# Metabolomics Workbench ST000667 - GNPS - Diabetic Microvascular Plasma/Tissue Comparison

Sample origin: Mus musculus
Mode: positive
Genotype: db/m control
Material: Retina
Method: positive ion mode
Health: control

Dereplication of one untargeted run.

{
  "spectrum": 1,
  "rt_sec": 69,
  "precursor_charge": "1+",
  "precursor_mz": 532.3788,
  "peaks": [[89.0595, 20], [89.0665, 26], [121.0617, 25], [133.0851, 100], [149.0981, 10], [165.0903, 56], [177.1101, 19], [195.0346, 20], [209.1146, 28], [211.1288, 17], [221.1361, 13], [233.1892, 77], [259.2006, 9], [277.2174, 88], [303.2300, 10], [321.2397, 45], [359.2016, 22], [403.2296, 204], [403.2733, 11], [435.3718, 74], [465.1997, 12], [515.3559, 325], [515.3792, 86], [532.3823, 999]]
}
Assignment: The ion is C28H54NO8+. Likely class: Benzene and substituted derivatives.
Peak formulas, by exact mass: 165.0903: C10H13O2+; 233.1892: C16H25O+; 277.2174: C18H29O2+; 435.3718: C27H49NO3+•; 515.3559: C28H51O8+; 532.3823: precursor

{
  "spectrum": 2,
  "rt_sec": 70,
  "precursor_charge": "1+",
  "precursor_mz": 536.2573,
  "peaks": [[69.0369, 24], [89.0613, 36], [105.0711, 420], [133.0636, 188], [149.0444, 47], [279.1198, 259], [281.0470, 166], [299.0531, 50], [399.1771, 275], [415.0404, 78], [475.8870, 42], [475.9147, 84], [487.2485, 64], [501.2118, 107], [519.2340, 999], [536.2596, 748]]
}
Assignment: Level 4: C20H39N7O8P+.
Peak formulas, by exact mass: 149.0444: C5H9O5+; 519.2340: C20H36N6O8P+; 536.2596: precursor

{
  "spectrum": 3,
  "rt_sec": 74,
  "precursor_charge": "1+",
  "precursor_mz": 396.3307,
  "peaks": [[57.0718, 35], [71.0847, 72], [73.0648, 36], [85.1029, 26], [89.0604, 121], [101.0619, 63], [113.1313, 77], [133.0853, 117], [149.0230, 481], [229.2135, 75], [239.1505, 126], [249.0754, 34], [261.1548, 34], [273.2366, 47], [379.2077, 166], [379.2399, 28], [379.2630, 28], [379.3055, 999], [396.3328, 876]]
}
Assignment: Likely formula C20H42O6 ([M+NH4]+, ion C20H46NO6+). Likely class: Organooxygen compounds.
Possible structures for C20H42O6 [M+NH4]+ (probability): 2-[2-[2-[2-(2-decoxyethoxy)ethoxy]ethoxy]ethoxy]ethanol, CCCCCCCCCCOCCOCCOCCOCCOCCO, p=38%; CCCCCCC(C)CCOCCOCCOCCOCCOCCO, p=10%; something else, p=52%
Peak formulas, by exact mass: 71.0847: C5H11+; 89.0604: C4H9O2+; 133.0853: C6H13O3+; 379.3055: C20H43O6+; 396.3328: precursor

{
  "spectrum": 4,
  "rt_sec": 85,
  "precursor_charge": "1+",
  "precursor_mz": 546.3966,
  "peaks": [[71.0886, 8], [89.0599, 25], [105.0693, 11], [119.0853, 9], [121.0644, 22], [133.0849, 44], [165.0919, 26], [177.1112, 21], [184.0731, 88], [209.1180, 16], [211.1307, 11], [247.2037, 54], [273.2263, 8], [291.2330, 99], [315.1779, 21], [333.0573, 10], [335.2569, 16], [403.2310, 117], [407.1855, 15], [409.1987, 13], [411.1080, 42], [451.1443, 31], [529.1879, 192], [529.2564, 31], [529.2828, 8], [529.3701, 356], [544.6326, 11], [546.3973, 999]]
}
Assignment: Likely formula C29H52O8 ([M+NH4]+, ion C29H56NO8+).
Possible structures for C29H52O8 [M+NH4]+ (probability): CCCCCCCCCc1ccc(OCCOCCOCCOCCOCCOCCOCCO)cc1, p=37%; CCCCCCC(C)(C)c1ccc(OCCOCCOCCOCCOCCOCCOCCO)cc1, p=9%; CC(C)CCCCCCc1ccc(OCCOCCOCCOCCOCCOCCOCCO)cc1, p=4%; something else, p=50%
Peak formulas, by exact mass: 121.0644: C8H9O+; 165.0919: C10H13O2+; 184.0731: C9H12O4+•; 209.1180: C12H17O3+; 291.2330: C19H31O2+; 403.2310: C20H35O8+; 529.3701: C29H53O8+; 546.3973: precursor

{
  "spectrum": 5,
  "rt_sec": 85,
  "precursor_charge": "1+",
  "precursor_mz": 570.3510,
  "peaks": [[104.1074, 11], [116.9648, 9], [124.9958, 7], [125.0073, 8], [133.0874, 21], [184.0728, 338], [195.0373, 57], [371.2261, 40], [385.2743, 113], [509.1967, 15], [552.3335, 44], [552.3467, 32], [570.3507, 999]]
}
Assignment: Fragments are those of a lysophosphatidylcholine. Mass fits LPC 22:5, C30H52NO7P, as [M+H]+.
Peak formulas, by exact mass: 184.0728: C5H15NO4P+; 385.2743: C25H37O3+; 552.3467: C30H51NO6P+; 570.3507: precursor

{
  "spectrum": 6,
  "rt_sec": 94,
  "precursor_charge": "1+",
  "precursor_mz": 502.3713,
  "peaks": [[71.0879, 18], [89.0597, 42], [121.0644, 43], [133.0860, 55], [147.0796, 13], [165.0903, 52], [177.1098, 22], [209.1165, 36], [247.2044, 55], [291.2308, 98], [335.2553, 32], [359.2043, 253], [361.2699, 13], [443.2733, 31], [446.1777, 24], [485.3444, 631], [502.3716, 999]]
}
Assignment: Likely formula C27H48O7 ([M+NH4]+, ion C27H52NO7+). Likely class: Benzene and substituted derivatives.
Possible structures for C27H48O7 [M+NH4]+ (probability): CCCCCCC(C)(C)c1ccc(OCCOCCOCCOCCOCCOCCO)cc1, p=13%; CCCCCCCCCc1ccc(OCCOCCOCCOCCOCCOCCO)cc1, p=12%; something else, p=75%
Peak formulas, by exact mass: 121.0644: C8H9O+; 165.0903: C10H13O2+; 209.1165: C12H17O3+; 247.2044: C17H27O+; 359.2043: C18H31O7+; 485.3444: C27H49O7+; 502.3716: precursor

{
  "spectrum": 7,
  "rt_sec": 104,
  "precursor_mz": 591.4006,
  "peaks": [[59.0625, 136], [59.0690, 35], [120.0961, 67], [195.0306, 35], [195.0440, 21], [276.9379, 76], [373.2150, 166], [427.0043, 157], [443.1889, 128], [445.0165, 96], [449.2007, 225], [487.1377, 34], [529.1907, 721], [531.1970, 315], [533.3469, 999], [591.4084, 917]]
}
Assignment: No confident match or formula.

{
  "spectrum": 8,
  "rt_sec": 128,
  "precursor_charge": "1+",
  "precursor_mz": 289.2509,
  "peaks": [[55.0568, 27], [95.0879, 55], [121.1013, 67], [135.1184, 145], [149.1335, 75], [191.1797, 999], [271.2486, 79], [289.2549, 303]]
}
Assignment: The ion is C20H33O+.
Peak formulas, by exact mass: 121.1013: C9H13+; 149.1335: C11H17+; 191.1797: C14H23+; 289.2549: precursor
